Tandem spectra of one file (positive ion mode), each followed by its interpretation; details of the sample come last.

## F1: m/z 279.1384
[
79.0548  12
81.0702  38 <C6H9+>
107.0496  13 <C7H7O+>
109.0652  21 <C7H9O+>
131.0495  22 <C9H7O+>
132.0574  13
135.0806  15 <C9H11O+>
137.0466  14
183.0814  17 <C13H11O+ (C6H8O lost)>
191.0864  15 <C15H11+ (C4H8O2 lost)>
197.0611  12
199.0756  36 <C13H11O2+ (C6H8 lost)>
205.0648  46 <C15H9O+ (C4H10O lost)>
209.0965  16 <C15H13O+ (C4H6O lost)>
211.0757  78 <C14H11O2+ (C5H8 lost)>
219.0812  56 <C16H11O+ (C3H8O lost)>
223.0759  131 <C15H11O2+ (C4H8 lost)>
223.1103  32
225.0915  36 <C15H13O2+ (C4H6 lost)>
233.0965  54 <C17H13O+ (C2H6O lost)>
237.0914  300 <C16H13O2+ (C3H6 lost)>
238.0986  22
250.0990  26
251.1068  59 <C17H15O2+ (C2H4 lost)>
251.1440  28 <C18H19O+ (CO lost)>
261.1280  314 <C19H17O+ (H2O lost)>
277.1223  22
279.1400  999 <precursor>
]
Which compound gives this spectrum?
Ion formula C19H19O2+; adduct and structure open. tR 162 s.

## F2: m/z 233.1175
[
105.0702  35 <C8H9+>
117.0699  65 <C9H9+>
131.0493  29 <C9H7O+>
141.0700  89 <C11H9+ (C3H8O3 lost)>
143.0857  61 <C11H11+ (C3H6O3 lost)>
144.0573  44
145.0650  272 <C10H9O+ (C4H8O2 lost)>
145.1013  159 <C11H13+ (C3H4O3 lost)>
155.0857  59 <C12H11+ (C2H6O3 lost)>
158.0729  153 <C11H10O+•>
159.0808  29 <C11H11O+ (C3H6O2 lost)>
169.0650  94 <C12H9O+ (C2H8O2 lost)>
171.0807  39 <C12H11O+ (C2H6O2 lost)>
173.0602  79 <C11H9O2+ (C3H8O lost)>
173.0964  469 <C12H13O+ (C2H4O2 lost)>
173.1318  42
175.0762  32 <C11H11O2+ (C3H6O lost)>
175.1124  57 <C12H15O+ (C2H2O2 lost)>
177.0550  47 <C10H9O3+ (C4H8 lost)>
183.0791  28
186.0683  35
191.0710  33 <C11H11O3+ (C3H6 lost)>
192.0782  111 <C11H12O3+•>
201.0912  600 <C13H13O2+ (CH4O lost)>
205.0862  77 <C12H13O3+ (C2H4 lost)>
215.1421  41
218.0942  40
233.1175  999 <precursor>
]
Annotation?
Ion formula C14H17O3+; adduct and structure open. tR 163 s.

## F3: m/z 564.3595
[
73.0652  16 <C4H9O+>
87.0443  102 <C4H7O2+>
89.0599  999 <C4H9O2+>
107.0705  19
117.0912  10 <C6H13O2+>
131.0705  33 <C6H11O3+>
133.0861  619 <C6H13O3+>
175.0969  19 <C8H15O4+>
177.1124  156 <C8H17O4+>
220.0713  13
221.0760  12
221.1389  22 <C10H21O5+>
283.1754  10
547.3347  29 <C24H51O13+ (NH3 lost)>
]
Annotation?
[M+NH4]+, C24H50O13, OCCOCCOCCOCCOCCOCCOCCOCCOCCOCCOCCOCCO, dodecaethylene glycol [level 2]. Compound class: Organic oxygen compounds / Organooxygen compounds. tR 163 s.

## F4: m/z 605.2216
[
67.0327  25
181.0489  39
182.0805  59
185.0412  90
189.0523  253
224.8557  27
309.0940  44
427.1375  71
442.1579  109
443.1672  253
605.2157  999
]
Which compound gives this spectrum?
No annotation. tR 165 s.

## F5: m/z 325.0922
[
69.0340  77 <C4H5O+>
71.0493  34
81.0338  301 <C5H5O+>
85.0286  25
87.0441  24
93.0698  30
94.0652  31
95.0492  49 <C6H7O+>
97.0286  31
99.0440  78 <C5H7O2+>
109.0286  165 <C6H5O2+>
111.0807  32
123.0434  33
125.0962  29
137.0964  24
139.0758  36
140.0468  56
151.0755  26
155.0706  36
167.0706  177 <C9H11O3+>
181.0498  999 <C9H9O4+>
199.0602  30
225.1105  27
251.1263  131
265.1407  34
307.1518  69
307.1865  27
325.0945  284 <precursor>
]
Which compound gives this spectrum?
Ion formula C15H17O8+; adduct and structure open. tR 166 s.
Chance of each structure for C15H20O10 [M+H-2H2O]+: COc1cc(C(=O)OCC2OC(O)C(O)C(O)C2O)cc(OC)c1O, p=0.28 | other, p=0.72

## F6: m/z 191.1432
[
69.0703  120 <C5H9+>
71.0495  52
81.0702  47 <C6H9+>
83.0858  73 <C6H11+>
91.0543  53 <C7H7+>
93.0700  98 <C7H9+ (C6H10O lost)>
95.0493  52 <C6H7O+ (C7H12 lost)>
95.0856  87 <C7H11+ (C6H8O lost)>
97.0649  46 <C6H9O+ (C7H10 lost)>
105.0700  177 <C8H9+ (C5H10O lost)>
107.0856  189 <C8H11+ (C5H8O lost)>
109.0649  90 <C7H9O+ (C6H10 lost)>
109.1013  169 <C8H13+ (C5H6O lost)>
119.0856  175 <C9H11+ (C4H8O lost)>
121.0649  58 <C8H9O+ (C5H10 lost)>
121.1013  144 <C9H13+ (C4H6O lost)>
131.0856  297 <C10H11+ (C3H8O lost)>
133.1013  799 <C10H13+ (C3H6O lost)>
135.0805  420 <C9H11O+ (C4H8 lost)>
145.1013  150 <C11H13+ (C2H6O lost)>
147.1169  121 <C11H15+ (C2H4O lost)>
149.0963  151 <C10H13O+ (C3H6 lost)>
149.1326  209 <C11H17+ (C2H2O lost)>
158.1093  77
163.1119  44
163.1483  48 <C12H19+ (CO lost)>
173.1327  548 <C13H17+ (H2O lost)>
191.1432  999 <precursor>
]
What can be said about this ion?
Level 3: related to the [M+H]+ ion of b-Caryophyllene oxide, C=C1CCC2OC2(C)CCC2C1CC2(C)C, with -C2H6 (-30.0470 Da). Likely C13H18O, observed as [M+H]+. The link is tentative. tR 166 s.

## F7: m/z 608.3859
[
73.0652  18 <C4H9O+>
87.0443  122 <C4H7O2+>
89.0599  999 <C4H9O2+>
107.0707  15
117.0910  11 <C6H13O2+>
131.0704  36
133.0860  562 <C6H13O3+>
175.0965  24
177.1124  146 <C8H17O4+>
221.1382  24 <C10H21O5+>
591.3580  11
]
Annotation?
[M+NH4]+ of C26H54O14. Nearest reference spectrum HO-PEG13-OH, C(CO)OCCOCCOCCOCCOCCOCCOCCOCCOCCOCCOCCOCCO; the fit is partial, so an isomer is as likely. tR 167 s.

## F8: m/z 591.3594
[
73.0653  16
87.0443  124 <C4H7O2+>
89.0599  999 <C4H9O2+>
107.0704  28
117.0911  14 <C6H13O2+>
131.0706  30 <C6H11O3+>
133.0861  490 <C6H13O3+>
175.0969  17 <C8H15O4+>
177.1125  100 <C8H17O4+>
221.1385  10 <C10H21O5+>
]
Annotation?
Neutral formula C26H54O14 ([M+H]+); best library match HO-PEG13-OH, SMILES O(CCOCCOCCO)CCOCCOCCOCCOCCOCCOCCOCCOCCOCCO. tR 167 s.

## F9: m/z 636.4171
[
81.0337  46 <C5H5O+>
82.8802  33
82.8850  30
83.0493  48 <C5H7O+>
87.0443  89 <C4H7O2+>
89.0599  999 <C4H9O2+>
103.0389  48 <C4H7O3+>
107.0704  34
119.0857  32
121.0653  34
131.0710  39
133.0861  609 <C6H13O3+>
151.1507  33
177.1124  188 <C8H17O4+>
181.0504  39
204.1469  38
274.8502  42
636.4189  46 <precursor>
]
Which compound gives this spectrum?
Likely formula C28H58O14 ([M+NH4]+, ion C28H62NO14+). Class: Organooxygen compounds. tR 168 s.
Chance of each structure for C28H58O14 [M+NH4]+: CCOCCOCCOCCOCCOCCOCCOCCOCCOCCOCCOCCOCCOCCO, p=0.19 | OCCOCCOCCOCCOCCOCCOCCCCOCCOCCOCCOCCOCCOCCO (in silico), p=0.13 | other, p=0.68

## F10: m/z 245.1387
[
55.0184  21
55.0548  206 <C4H7+>
57.0340  176 <C3H5O+>
67.0547  131 <C5H7+>
69.0339  68 <C4H5O+>
69.0703  46 <C5H9+>
79.0545  77 <C6H7+>
81.0702  71 <C6H9+>
83.0493  25
83.0858  256 <C6H11+>
85.0649  14
93.0700  51 <C7H9+>
97.1013  856 <C7H13+>
101.0963  13 <C6H13O+>
107.0856  208 <C8H11+>
109.1014  32 <C8H13+>
111.0805  27 <C7H11O+>
117.0700  19
125.0962  999 <C8H13O+>
135.0805  88 <C9H11O+>
143.1068  65
153.0911  68 <C9H13O2+ (C3H8O3 lost)>
171.1018  150 <C9H15O3+ (C3H6O2 lost)>
189.1124  785 <C9H17O4+ (C3H4O lost)>
227.1276  23
245.1386  619 <precursor>
]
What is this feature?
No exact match. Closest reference: Diethyl 2-methyl-3-oxosuccinate, CCOC(=O)C(=O)C(C)C(=O)OCC ([M+H]+ 203.0914), shifted by +42.0470 (+C3H6). That gives C12H20O5 ([M+H]+). Treat the relationship as a lead only. tR 169 s.

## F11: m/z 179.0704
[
55.0184  289 <C3H3O+>
79.0545  11
91.0543  103 <C7H7+ benzyl/tropylium>
95.0493  33 <C6H7O+ (C4H4O2 lost)>
103.0544  15 <C8H7+ (C2H4O3 lost)>
105.0700  155 <C8H9+ (C2H2O3 lost)>
109.0649  12
115.0544  24 <C9H7+ (CH2O2 + H2O lost)>
118.0412  11
119.0493  310 <C8H7O+ (C2H4O2 lost)>
119.0856  27
121.0648  11
123.0441  35 <C7H7O2+ (C3H4O lost)>
133.0649  207 <C9H9O+ (CH2O2 lost)>
133.1012  37
136.0520  21
137.0598  23 <C8H9O2+ (C2H2O lost)>
137.0961  16
146.0363  46
147.0442  999 <C9H7O2+ coumaroyl acylium>
151.0754  20 <C9H11O2+ (CO lost)>
151.1121  12
161.0599  595 <C10H9O2+ (H2O lost)>
161.0956  23
164.0469  19
179.0705  610 <precursor>
]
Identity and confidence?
C10H10O3, seen as [M+H]+. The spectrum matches Coniferyl aldehyde, COc1cc(C=CC=O)ccc1O (MSI level 2). tR 170 s.

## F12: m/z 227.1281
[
55.0184  15
55.0548  98 <C4H7+>
57.0341  15
67.0547  123 <C5H7+>
69.0339  31 <C4H5O+>
69.0703  27 <C5H9+>
79.0546  70 <C6H7+>
81.0702  52 <C6H9+>
83.0494  77 <C5H7O+>
83.0857  85 <C6H11+>
93.0700  44 <C7H9+>
97.1013  363 <C7H13+>
107.0856  127 <C8H11+>
109.1014  64 <C8H13+>
117.0700  17
125.0962  519 <C8H13O+>
135.0806  56 <C9H11O+ (C3H8O3 lost)>
143.1067  25 <C8H15O2+ (C4H4O2 lost)>
149.0967  13
153.0911  43 <C9H13O2+ (C3H6O2 lost)>
167.0716  19
171.1018  61 <C9H15O3+ (C3H4O lost)>
181.0495  14
183.0956  18
189.1123  264 <C9H17O4+ (C3H2 lost)>
209.0743  31
209.1172  15
227.1281  999 <precursor>
]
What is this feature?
Ion formula C12H19O4+; adduct and structure open. Possibly formed in the source. tR 171 s.

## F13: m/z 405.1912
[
103.0543  14
105.0700  20
107.0492  55 <C7H7O+>
121.0648  15
131.0492  59 <C9H7O+>
133.0648  42 <C9H9O+>
135.0806  13
137.0598  25
145.0648  22
147.0442  19
151.0755  40 <C9H11O2+>
161.0599  83 <C10H9O2+>
163.0755  191 <C10H11O2+>
167.0704  999 <C9H11O3+>
173.0599  16
175.0753  19
177.0911  25
179.0704  31
181.0861  60 <C10H13O3+>
187.0755  27
193.0861  234 <C11H13O3+>
201.0911  12
205.0861  13
219.1018  22
233.1176  15
237.1125  13
323.1282  24
355.1544  36
]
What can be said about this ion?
Ion formula C22H29O7+; adduct and structure open. tR 171 s.

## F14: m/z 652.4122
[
73.0652  21 <C4H9O+>
81.0338  10
83.0493  11
87.0443  143 <C4H7O2+>
89.0599  999 <C4H9O2+>
107.0702  25
117.0911  16 <C6H13O2+>
131.0705  30 <C6H11O3+>
133.0861  581 <C6H13O3+>
175.0970  17 <C8H15O4+>
177.1123  152 <C8H17O4+>
221.1389  20 <C10H21O5+>
]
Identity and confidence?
Tentative: HO-PEG14-OH (C28H58O15, [M+NH4]+), OCCOCCOCCOCCOCCOCCOCCOCCOCCOCCOCCOCCOCCOCCO, or a close isomer. tR 171 s.

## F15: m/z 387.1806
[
105.0700  59 <C8H9+>
107.0493  103 <C7H7O+>
121.0648  63 <C8H9O+>
131.0493  175 <C9H7O+>
133.0649  116 <C9H9O+>
137.0598  87 <C8H9O2+>
145.0650  70 <C10H9O+>
147.0444  69 <C9H7O2+>
151.0757  201 <C9H11O2+>
161.0600  285 <C10H9O2+>
163.0756  706 <C10H11O2+>
167.0705  999 <C9H11O3+>
173.0600  104 <C11H9O2+>
175.0755  49 <C11H11O2+>
177.0912  93 <C11H13O2+>
179.0705  120 <C10H11O3+>
181.0862  282 <C10H13O3+>
187.0756  111 <C12H11O2+>
192.0395  66
193.0862  851 <C11H13O3+>
205.0863  76 <C12H13O3+>
217.0862  56 <C13H13O3+>
263.1068  57
291.1017  77 <C19H15O3+ (C3H12O3 lost)>
295.1330  62 <C19H19O3+ (C3H8O3 lost)>
323.1282  175 <C20H19O4+ (C2H8O2 lost)>
355.1546  350 <C21H23O5+ (CH4O lost)>
387.1810  203 <precursor>
]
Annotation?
Ion formula C22H27O6+; adduct and structure open. tR 171 s.

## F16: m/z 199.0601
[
61.0402  27
67.0547  18 <C5H7+>
73.0288  15
95.0493  225 <C6H7O+>
121.0287  15 <C7H5O2+ (C2H6O3 lost)>
123.0442  178 <C7H7O2+ (C2H4O3 lost)>
125.0234  19 <C6H5O3+ (C3H6O2 lost)>
139.1119  77
140.0470  999 <C7H8O3+•>
155.0705  221 <C8H11O3+ (CO2 lost)>
156.1387  12
157.1011  11
167.0336  17 <C8H7O4+ (CH4O lost)>
173.0809  13
181.0497  54 <C9H9O4+ (H2O lost)>
199.0600  29 <precursor>
]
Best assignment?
Syringic acid, C9H10O5, [M+H]+, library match (level 2). SMILES c1c(C(=O)O)cc(OC)c(O)c1OC. tR 173 s.

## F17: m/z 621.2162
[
81.0337  42 <C5H5O+>
83.0494  20 <C5H7O+>
89.0602  11
95.0493  12
97.0651  16
107.0492  13
131.0857  16
176.0450  61 <C8H9NaO3+•>
181.0500  48 <C9H9O4+>
189.0525  16
203.0322  38 <C9H8NaO4+>
204.0762  76 <C10H13NaO3+•>
220.0347  497 <C9H9NaO5+•>
221.0411  17
279.1213  21 <C13H20NaO5+>
301.0696  13
319.0809  15
337.0905  30 <C14H18NaO8+>
347.0739  36 <C15H16NaO8+>
351.0693  20 <C14H16NaO9+>
365.0848  151 <C15H18NaO9+>
381.0790  26 <C15H18NaO10+>
383.0973  40 <C17H19O10+>
389.1904  12
423.1273  22 <C18H24NaO10+>
439.1221  34 <C18H24NaO11+>
554.5889  12
621.2166  999 <precursor>
]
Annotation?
Likely formula C28H38O14 ([M+Na]+, ion C28H38NaO14+). tR 174 s.
Chance of each structure for C28H38O14 [M+Na]+: COc1cc(CCCO)ccc1OC(CO)COC1OC(COC(=O)c2cc(OC)c(O)c(OC)c2)C(O)C(O)C1O (in silico), p=0.11 | other, p=0.89

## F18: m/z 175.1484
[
55.0548  23 <C4H7+>
56.9654  11
69.0703  62 <C5H9+>
81.0702  69 <C6H9+ (C7H10 lost)>
83.0857  12
91.0543  26 <C7H7+ (C6H12 lost)>
93.0700  25 <C7H9+ (C6H10 lost)>
95.0857  45 <C7H11+ (C6H8 lost)>
105.0701  121 <C8H9+ (C5H10 lost)>
107.0494  8
107.0856  35 <C8H11+ (C5H8 lost)>
117.0702  10
119.0857  426 <C9H11+ (C4H8 lost)>
121.1014  9
129.0705  9
131.0492  8
131.0855  16
133.0655  13
133.1013  503 <C10H13+ (C3H6 lost)>
142.0779  8
145.1013  14
147.0801  14
147.1170  86 <C11H15+ (C2H4 lost)>
157.1017  27
160.0886  10
160.1250  12
173.1334  13
175.1484  999 <precursor>
]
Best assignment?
Ion formula C13H19+; adduct and structure open. tR 177 s.
Chance of each structure for C13H20O [M+H-H2O]+: 2,5,5-trimethyl-1,3,6,7-tetrahydronaphthalen-2-ol, CC1(O)CC=C2C(=CCCC2(C)C)C1, p=0.12 | CC1=CC2=CC(O)CC(C)(C)C2CC1 (in silico), p=0.03 | other, p=0.85

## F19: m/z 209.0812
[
55.0185  112 <C3H3O+>
71.0495  119 <C4H7O+>
91.0544  163 <C7H7+>
93.0337  364 <C6H5O+>
93.0700  206 <C7H9+>
95.0492  102 <C6H7O+>
97.0650  183 <C6H9O+>
105.0700  99 <C8H9+>
106.0415  445 <C7H6O+•>
107.0857  151 <C8H11+>
109.0650  127 <C7H9O+>
121.0649  616 <C8H9O+ (C3H4O3 lost)>
121.1013  158 <C9H13+ (C2O4 lost)>
123.0806  177 <C8H11O+ (C3H2O3 lost)>
125.0598  453 <C7H9O2+ (C4H4O2 lost)>
133.1013  161
145.1014  131
149.0600  999 <C9H9O2+ (C2H4O2 lost)>
149.0962  180
151.1119  227
153.0912  195 <C9H13O2+ (C2O2 lost)>
163.1119  212
173.1328  102
177.0549  428 <C10H9O3+ (CH4O lost)>
181.0861  225 <C10H13O3+ (CO lost)>
191.1068  151
191.1432  164
209.0812  287 <precursor>
]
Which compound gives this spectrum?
Ion formula C11H13O4+; adduct and structure open. tR 178 s.

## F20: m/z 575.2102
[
52.0270  29
81.0338  54 <C5H5O+>
83.0498  39 <C5H7O+>
93.0704  48 <C7H9+>
122.0793  37
141.0505  39
155.0321  61 <C5H8NaO4+>
177.0553  55 <C10H9O3+>
181.0495  87 <C9H9O4+>
189.0524  326 <C9H10NaO3+>
207.0650  44 <C11H11O4+>
391.2221  49
393.1548  73 <C20H25O8+>
397.1277  141 <C20H22NaO7+>
413.1581  104 <C21H26NaO7+>
432.4563  45
443.1689  293 <C22H28NaO8+>
543.1821  62
544.1925  309 <C26H33NaO11+•>
545.2000  440 <C26H34NaO11+ (CH2O lost)>
575.2096  999 <precursor>
]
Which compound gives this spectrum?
Likely formula C27H36O12 ([M+Na]+, ion C27H36NaO12+). tR 179 s.
Chance of each structure for C27H36O12 [M+Na]+: Lyoniside, COc1cc(C2c3c(cc(OC)c(O)c3OC)CC(CO)C2COC2OCC(O)C(O)C2O)cc(OC)c1O, p=0.17 | Prupaside, COc1cc(CC2COC(c3cc(OC)c(O)c(OC)c3)C2COC2OCC(O)C(O)C2O)cc(OC)c1O, p=0.05 | COc1cc(C2c3c(cc(OC)c(OC4OCC(O)C(O)C4O)c3OC)CC(CO)C2CO)cc(OC)c1O, p=0.04 | other, p=0.74

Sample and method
Organism or sample type: Homo sapiens
Mass spectrometer: Q Exactive
Treatment: bacteriophage therapy with antibiotics
Extract: methanol-water (4:1)
Clinical group: Staphylococcus aureus device infection
Method: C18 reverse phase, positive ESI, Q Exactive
Material: saliva swab
Time: day 14
Project: Bacteriophage
Keywords: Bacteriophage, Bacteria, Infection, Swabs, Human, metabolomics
